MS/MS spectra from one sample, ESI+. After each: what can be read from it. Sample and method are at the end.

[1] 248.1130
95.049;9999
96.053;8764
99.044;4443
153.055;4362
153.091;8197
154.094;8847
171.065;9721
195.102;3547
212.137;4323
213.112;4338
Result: Likely formula C10H14O6 ([M+NH4]+, ion C10H18NO6+). Confidence 0.94. RT = 2.1 min.
Peak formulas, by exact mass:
- m/z 171.065 C8H11O4+
- m/z 153.091 C9H13O2+
- m/z 153.055 C8H9O3+
- m/z 99.044 C5H7O2+
- m/z 95.049 C6H7O+

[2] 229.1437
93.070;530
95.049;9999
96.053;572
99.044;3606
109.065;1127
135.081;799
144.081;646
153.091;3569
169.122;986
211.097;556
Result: Likely formula C12H20O4 ([M+H]+, ion C12H21O4+). Confidence 0.93. RT = 2.1 min.
Peak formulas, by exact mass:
- m/z 169.122 C10H17O2+
- m/z 153.091 C9H13O2+
- m/z 135.081 C9H11O+
- m/z 109.065 C7H9O+
- m/z 99.044 C5H7O2+
- m/z 95.049 C6H7O+
- m/z 93.070 C7H9+

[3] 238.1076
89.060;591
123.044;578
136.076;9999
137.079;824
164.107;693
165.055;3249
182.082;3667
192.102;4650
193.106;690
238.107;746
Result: [M+H]+ of C12H15NO4; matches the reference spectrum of CCC(=O)NC(Cc1ccc(O)cc1)C(=O)O. RT = 2.1 min.
Peak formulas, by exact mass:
- m/z 238.107 precursor
- m/z 192.102 C11H14NO2+
- m/z 182.082 C9H12NO3+
- m/z 165.055 C9H9O3+
- m/z 136.076 C8H10NO+ tyrosine immonium
- m/z 123.044 C7H7O2+
- m/z 89.060 C4H9O2+

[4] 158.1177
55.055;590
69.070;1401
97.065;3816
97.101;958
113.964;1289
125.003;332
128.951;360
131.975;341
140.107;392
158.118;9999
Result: The ion is C8H16NO2+. Confidence 1.00. RT = 2.2 min.
Peak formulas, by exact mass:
- m/z 158.118 precursor
- m/z 140.107 C8H14NO+
- m/z 97.101 C7H13+
- m/z 97.065 C6H9O+
- m/z 69.070 C5H9+
- m/z 55.055 C4H7+

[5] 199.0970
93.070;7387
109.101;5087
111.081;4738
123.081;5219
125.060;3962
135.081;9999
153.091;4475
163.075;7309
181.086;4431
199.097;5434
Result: The ion is C10H15O4+. Possibly formed in the source. Confidence 0.99. RT = 2.2 min.
Peak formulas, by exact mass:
- m/z 199.097 precursor
- m/z 181.086 C10H13O3+
- m/z 163.075 C10H11O2+
- m/z 153.091 C9H13O2+
- m/z 135.081 C9H11O+
- m/z 125.060 C7H9O2+
- m/z 123.081 C8H11O+
- m/z 111.081 C7H11O+
- m/z 109.101 C8H13+
- m/z 93.070 C7H9+

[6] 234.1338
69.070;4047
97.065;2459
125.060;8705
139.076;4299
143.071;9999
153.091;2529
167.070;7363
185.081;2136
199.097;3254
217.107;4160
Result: The ion is C10H20NO5+. Confidence 1.00. RT = 2.2 min.
Peak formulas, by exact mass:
- m/z 217.107 C10H17O5+
- m/z 199.097 C10H15O4+
- m/z 185.081 C9H13O4+
- m/z 167.070 C9H11O3+
- m/z 153.091 C9H13O2+
- m/z 143.071 C7H11O3+
- m/z 139.076 C8H11O2+
- m/z 125.060 C7H9O2+
- m/z 97.065 C6H9O+
- m/z 69.070 C5H9+

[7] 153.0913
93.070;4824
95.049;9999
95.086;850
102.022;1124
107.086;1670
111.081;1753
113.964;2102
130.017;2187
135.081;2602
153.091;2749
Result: The ion is C9H13O2+. Confidence 1.00. Co-elutes with scan 2, which gives this ion as a fragment: possibly formed in the source. RT = 2.2 min.
Peak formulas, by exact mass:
- m/z 153.091 precursor
- m/z 135.081 C9H11O+
- m/z 111.081 C7H11O+
- m/z 107.086 C8H11+
- m/z 95.086 C7H11+
- m/z 95.049 C6H7O+
- m/z 93.070 C7H9+

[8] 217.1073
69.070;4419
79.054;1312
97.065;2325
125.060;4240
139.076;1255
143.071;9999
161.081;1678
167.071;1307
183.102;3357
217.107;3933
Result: Best ion formula, uncertain: C10H17O5+. Confidence 0.82. RT = 2.2 min.
Peak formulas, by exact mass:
- m/z 217.107 precursor
- m/z 167.071 C9H11O3+
- m/z 161.081 C7H13O4+
- m/z 143.071 C7H11O3+
- m/z 139.076 C8H11O2+
- m/z 125.060 C7H9O2+
- m/z 97.065 C6H9O+
- m/z 79.054 C6H7+
- m/z 69.070 C5H9+

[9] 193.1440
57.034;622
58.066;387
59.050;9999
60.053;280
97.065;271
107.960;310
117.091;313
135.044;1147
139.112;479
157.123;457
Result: Likely formula C9H20O4 ([M+H]+, ion C9H21O4+). Likely class: Organooxygen compounds. Confidence 0.96. RT = 2.2 min.
Peak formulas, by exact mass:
- m/z 157.123 C9H17O2+
- m/z 139.112 C9H15O+
- m/z 59.050 C3H7O+
- m/z 57.034 C3H5O+
Structure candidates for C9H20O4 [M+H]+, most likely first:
- 2-[2-(2-hydroxypropoxy)propoxy]propan-1-ol, CC(O)COC(C)COC(C)CO 0.34
- 3-[3-(3-hydroxypropoxy)propoxy]propan-1-ol, OCCCOCCCOCCCO 0.28
- 1-[2-(2-hydroxypropoxy)propoxy]propan-2-ol, CC(O)COCC(C)OCC(C)O 0.05
- something else 0.33

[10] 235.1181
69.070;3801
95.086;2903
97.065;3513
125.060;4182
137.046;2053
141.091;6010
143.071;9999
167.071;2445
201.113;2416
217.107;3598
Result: Likely formula C10H18O6 ([M+H]+, ion C10H19O6+). Confidence 0.99. RT = 2.2 min.
Peak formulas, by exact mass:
- m/z 217.107 C10H17O5+
- m/z 167.071 C9H11O3+
- m/z 143.071 C7H11O3+
- m/z 141.091 C8H13O2+
- m/z 125.060 C7H9O2+
- m/z 97.065 C6H9O+
- m/z 95.086 C7H11+
- m/z 69.070 C5H9+
Structure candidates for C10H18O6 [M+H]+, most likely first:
- 7-(2,3-dihydroxypropoxy)-7-oxoheptanoic acid, O=C(O)CCCCCC(=O)OCC(O)CO (in silico) 0.13
- O=C(O)CCCCCC(=O)OC(CO)CO (in silico) 0.05
- something else 0.82

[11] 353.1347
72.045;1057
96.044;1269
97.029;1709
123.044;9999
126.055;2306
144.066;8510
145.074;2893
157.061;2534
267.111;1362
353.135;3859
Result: The ion is C16H21N2O7+. Confidence 0.99. RT = 2.2 min.
Peak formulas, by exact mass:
- m/z 353.135 precursor
- m/z 267.111 C13H17NO5+•
- m/z 157.061 C6H9N2O3+
- m/z 144.066 C6H10NO3+
- m/z 126.055 C6H8NO2+
- m/z 123.044 C7H7O2+
- m/z 97.029 C5H5O2+
- m/z 96.044 C5H6NO+
- m/z 72.045 C3H6NO+

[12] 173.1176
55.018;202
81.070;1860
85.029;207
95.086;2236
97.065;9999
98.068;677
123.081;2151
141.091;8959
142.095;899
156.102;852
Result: Likely formula C9H16O3 ([M+H]+, ion C9H17O3+). Confidence 0.96. RT = 2.2 min.
Peak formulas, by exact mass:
- m/z 141.091 C8H13O2+
- m/z 123.081 C8H11O+
- m/z 97.065 C6H9O+
- m/z 95.086 C7H11+
- m/z 81.070 C6H9+
Structure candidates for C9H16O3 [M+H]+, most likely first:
- methyl 3-(oxan-3-yl)propanoate, COC(=O)CCC1CCCOC1 0.11
- something else 0.89

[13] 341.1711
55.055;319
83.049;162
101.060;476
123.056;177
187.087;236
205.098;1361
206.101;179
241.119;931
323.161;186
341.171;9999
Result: Likely formula C16H24N2O6 ([M+H]+, ion C16H25N2O6+). Confidence 0.77. RT = 2.2 min.
Peak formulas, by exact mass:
- m/z 341.171 precursor
- m/z 323.161 C16H23N2O5+
- m/z 241.119 C11H17N2O4+
- m/z 205.098 C11H13N2O2+
- m/z 187.087 C11H11N2O+
- m/z 123.056 C6H7N2O+
- m/z 101.060 C5H9O2+
- m/z 83.049 C5H7O+
- m/z 55.055 C4H7+

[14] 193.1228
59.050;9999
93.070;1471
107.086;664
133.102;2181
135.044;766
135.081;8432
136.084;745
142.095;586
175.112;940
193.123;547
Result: The ion is C12H17O2+. Confidence 1.00. RT = 2.2 min.
Peak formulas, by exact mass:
- m/z 193.123 precursor
- m/z 175.112 C12H15O+
- m/z 135.081 C9H11O+
- m/z 135.044 C8H7O2+
- m/z 133.102 C10H13+
- m/z 107.086 C8H11+
- m/z 93.070 C7H9+
- m/z 59.050 C3H7O+

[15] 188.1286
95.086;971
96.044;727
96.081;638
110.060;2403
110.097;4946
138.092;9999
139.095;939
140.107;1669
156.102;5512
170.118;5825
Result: Likely formula C9H17NO3 ([M+H]+, ion C9H18NO3+). Confidence 0.99. RT = 2.3 min.
Peak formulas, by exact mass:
- m/z 170.118 C9H16NO2+
- m/z 156.102 C8H14NO2+
- m/z 140.107 C8H14NO+
- m/z 138.092 C8H12NO+
- m/z 110.097 C7H12N+
- m/z 110.060 C6H8NO+
- m/z 96.081 C6H10N+
- m/z 96.044 C5H6NO+
- m/z 95.086 C7H11+

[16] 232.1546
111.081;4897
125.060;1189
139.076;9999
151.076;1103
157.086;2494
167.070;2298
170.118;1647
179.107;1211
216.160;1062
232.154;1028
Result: Likely formula C11H18O4 ([M+NH4]+, ion C11H22NO4+). Confidence 0.95. RT = 2.3 min.
Peak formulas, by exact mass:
- m/z 232.154 precursor
- m/z 179.107 C11H15O2+
- m/z 170.118 C9H16NO2+
- m/z 157.086 C8H13O3+
- m/z 151.076 C9H11O2+
- m/z 139.076 C8H11O2+
- m/z 125.060 C7H9O2+
- m/z 111.081 C7H11O+

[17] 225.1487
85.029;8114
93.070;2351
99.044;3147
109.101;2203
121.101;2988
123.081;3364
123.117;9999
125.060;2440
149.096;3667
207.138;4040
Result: Likely formula C13H20O3 ([M+H]+, ion C13H21O3+). Confidence 0.94. RT = 2.3 min.
Peak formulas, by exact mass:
- m/z 207.138 C13H19O2+
- m/z 149.096 C10H13O+
- m/z 125.060 C7H9O2+
- m/z 123.117 C9H15+
- m/z 123.081 C8H11O+
- m/z 121.101 C9H13+
- m/z 109.101 C8H13+
- m/z 99.044 C5H7O2+
- m/z 93.070 C7H9+
- m/z 85.029 C4H5O2+

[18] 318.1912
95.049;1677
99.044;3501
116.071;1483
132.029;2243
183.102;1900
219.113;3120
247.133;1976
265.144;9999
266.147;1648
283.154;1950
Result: The ion is C15H28NO6+. Confidence 0.99. RT = 2.3 min.
Peak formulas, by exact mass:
- m/z 283.154 C15H23O5+
- m/z 265.144 C15H21O4+
- m/z 247.133 C15H19O3+
- m/z 183.102 C10H15O3+
- m/z 99.044 C5H7O2+
- m/z 95.049 C6H7O+

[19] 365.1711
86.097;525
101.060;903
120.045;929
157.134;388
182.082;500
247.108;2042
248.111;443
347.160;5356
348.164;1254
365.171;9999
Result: The ion is C18H25N2O6+. Confidence 0.98. RT = 2.3 min.
Peak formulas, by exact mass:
- m/z 365.171 precursor
- m/z 347.160 C18H23N2O5+
- m/z 247.108 C13H15N2O3+
- m/z 182.082 C9H12NO3+
- m/z 157.134 C8H17N2O+
- m/z 120.045 C7H6NO+
- m/z 101.060 C5H9O2+
- m/z 86.097 C5H12N+

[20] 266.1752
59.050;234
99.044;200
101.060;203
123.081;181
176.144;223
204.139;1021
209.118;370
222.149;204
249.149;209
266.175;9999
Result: The ion is C15H24NO3+. Confidence 0.99. RT = 2.3 min.
Peak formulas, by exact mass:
- m/z 266.175 precursor
- m/z 249.149 C15H21O3+
- m/z 222.149 C13H20NO2+
- m/z 209.118 C12H17O3+
- m/z 204.139 C13H18NO+
- m/z 176.144 C12H18N+
- m/z 123.081 C8H11O+
- m/z 101.060 C5H9O2+
- m/z 99.044 C5H7O2+
- m/z 59.050 C3H7O+

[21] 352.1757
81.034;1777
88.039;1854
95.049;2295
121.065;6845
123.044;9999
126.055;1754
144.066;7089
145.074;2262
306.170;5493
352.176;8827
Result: The ion is C18H26NO6+. Confidence 0.98. RT = 2.4 min.
Peak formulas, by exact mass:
- m/z 352.176 precursor
- m/z 306.170 C17H24NO4+
- m/z 144.066 C6H10NO3+
- m/z 126.055 C6H8NO2+
- m/z 123.044 C7H7O2+
- m/z 121.065 C8H9O+
- m/z 95.049 C6H7O+
- m/z 88.039 C3H6NO2+
- m/z 81.034 C5H5O+

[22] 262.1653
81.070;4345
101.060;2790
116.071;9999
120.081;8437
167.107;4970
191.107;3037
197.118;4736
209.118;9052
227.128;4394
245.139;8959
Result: The ion is C12H24NO5+. Confidence 1.00. RT = 2.4 min.
Peak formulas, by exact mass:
- m/z 245.139 C12H21O5+
- m/z 227.128 C12H19O4+
- m/z 209.118 C12H17O3+
- m/z 197.118 C11H17O3+
- m/z 191.107 C12H15O2+
- m/z 167.107 C10H15O2+
- m/z 101.060 C5H9O2+
- m/z 81.070 C6H9+

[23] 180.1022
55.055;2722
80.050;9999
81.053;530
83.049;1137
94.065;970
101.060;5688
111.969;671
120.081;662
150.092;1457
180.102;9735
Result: The ion is C10H14NO2+. Confidence 0.99. RT = 2.4 min.
Peak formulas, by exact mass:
- m/z 180.102 precursor
- m/z 150.092 C9H12NO+
- m/z 120.081 C8H10N+
- m/z 101.060 C5H9O2+
- m/z 94.065 C6H8N+
- m/z 83.049 C5H7O+
- m/z 80.050 C5H6N+
- m/z 55.055 C4H7+

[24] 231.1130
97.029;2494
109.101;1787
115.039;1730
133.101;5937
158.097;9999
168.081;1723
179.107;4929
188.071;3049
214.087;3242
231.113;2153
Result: The ion is C13H15N2O2+. Likely class: Harmala alkaloids. Confidence 1.00. RT = 2.4 min.
Peak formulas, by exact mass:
- m/z 231.113 precursor
- m/z 214.087 C13H12NO2+
- m/z 188.071 C11H10NO2+
- m/z 168.081 C12H10N+
- m/z 158.097 C11H12N+
- m/z 133.101 C10H13+
- m/z 97.029 C5H5O2+

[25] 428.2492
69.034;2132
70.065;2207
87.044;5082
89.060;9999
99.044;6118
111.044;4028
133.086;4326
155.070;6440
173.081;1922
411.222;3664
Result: The ion is C18H38NO10+. Confidence 0.99. RT = 2.4 min.
Peak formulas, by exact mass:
- m/z 411.222 C18H35O10+
- m/z 173.081 C8H13O4+
- m/z 155.070 C8H11O3+
- m/z 133.086 C6H13O3+
- m/z 111.044 C6H7O2+
- m/z 99.044 C5H7O2+
- m/z 89.060 C4H9O2+
- m/z 87.044 C4H7O2+
- m/z 69.034 C4H5O+

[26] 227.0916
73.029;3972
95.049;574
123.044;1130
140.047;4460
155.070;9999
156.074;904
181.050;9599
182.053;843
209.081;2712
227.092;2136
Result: Likely formula C11H14O5 ([M+H]+, ion C11H15O5+). Likely class: Organooxygen compounds. Confidence 1.00. RT = 2.4 min.
Peak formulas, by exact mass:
- m/z 227.092 precursor
- m/z 209.081 C11H13O4+
- m/z 181.050 C9H9O4+
- m/z 155.070 C8H11O3+
- m/z 140.047 C7H8O3+•
- m/z 123.044 C7H7O2+
- m/z 95.049 C6H7O+
- m/z 73.029 C3H5O2+
Structure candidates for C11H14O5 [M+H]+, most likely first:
- COc1cc(C(=O)CCO)cc(OC)c1O 0.44
- COc1cc(C(=O)CCO)cc(CO)c1O 0.03
- something else 0.53

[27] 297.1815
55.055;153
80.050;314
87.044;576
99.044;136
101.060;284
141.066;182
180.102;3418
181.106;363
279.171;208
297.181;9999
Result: The ion is C15H25N2O4+. Confidence 0.99. RT = 2.4 min.
Peak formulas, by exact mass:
- m/z 297.181 precursor
- m/z 279.171 C15H23N2O3+
- m/z 180.102 C10H14NO2+
- m/z 141.066 C6H9N2O2+
- m/z 101.060 C5H9O2+
- m/z 87.044 C4H7O2+
- m/z 80.050 C5H6N+
- m/z 55.055 C4H7+

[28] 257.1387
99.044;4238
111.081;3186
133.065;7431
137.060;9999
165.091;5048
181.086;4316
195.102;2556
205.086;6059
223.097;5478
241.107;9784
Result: The ion is C13H21O5+. Confidence 0.99. RT = 2.4 min.
Peak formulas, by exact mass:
- m/z 241.107 C12H17O5+
- m/z 223.097 C12H15O4+
- m/z 205.086 C12H13O3+
- m/z 195.102 C11H15O3+
- m/z 181.086 C10H13O3+
- m/z 165.091 C10H13O2+
- m/z 137.060 C8H9O2+
- m/z 133.065 C9H9O+
- m/z 111.081 C7H11O+
- m/z 99.044 C5H7O2+

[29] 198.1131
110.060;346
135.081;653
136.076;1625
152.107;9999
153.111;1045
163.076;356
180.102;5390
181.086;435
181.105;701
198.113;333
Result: The ion is C10H16NO3+. Confidence 0.99. RT = 2.4 min.
Peak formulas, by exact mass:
- m/z 198.113 precursor
- m/z 181.086 C10H13O3+
- m/z 180.102 C10H14NO2+
- m/z 152.107 C9H14NO+
- m/z 136.076 C8H10NO+
- m/z 135.081 C9H11O+

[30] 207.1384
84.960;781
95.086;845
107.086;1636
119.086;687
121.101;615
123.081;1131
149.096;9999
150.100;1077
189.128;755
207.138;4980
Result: The ion is C13H19O2+. Confidence 1.00. RT = 2.4 min.
Peak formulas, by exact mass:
- m/z 207.138 precursor
- m/z 189.128 C13H17O+
- m/z 149.096 C10H13O+
- m/z 123.081 C8H11O+
- m/z 121.101 C9H13+
- m/z 119.086 C9H11+
- m/z 107.086 C8H11+
- m/z 95.086 C7H11+

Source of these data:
Organism: Homo sapiens
Acquired on: Q Exactive
Study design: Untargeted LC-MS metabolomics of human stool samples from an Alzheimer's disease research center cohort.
Material: stool
Dataset: U19 Stanford ADRC Samples
Keywords: metabolomics, stool samples
